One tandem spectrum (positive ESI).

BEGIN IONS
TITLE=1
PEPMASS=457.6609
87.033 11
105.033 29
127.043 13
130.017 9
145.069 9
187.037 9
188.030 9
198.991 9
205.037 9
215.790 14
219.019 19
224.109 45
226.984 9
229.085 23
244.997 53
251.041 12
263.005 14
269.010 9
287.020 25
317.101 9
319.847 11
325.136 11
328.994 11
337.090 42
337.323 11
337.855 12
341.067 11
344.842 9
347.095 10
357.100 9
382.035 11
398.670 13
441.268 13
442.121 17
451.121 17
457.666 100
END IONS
Not annotated. RT 256 s.

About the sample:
Organism or sample type: Citrus sinensis
Mass spectrometer: maXis 4G
Preparation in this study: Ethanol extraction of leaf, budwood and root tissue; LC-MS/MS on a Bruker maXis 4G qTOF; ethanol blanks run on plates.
Run details: setting: orchard grove; strain: Hamlin scion; material: Roots; extract: ethanol; disease rating: 1; genotype: rootstock Swingle
Data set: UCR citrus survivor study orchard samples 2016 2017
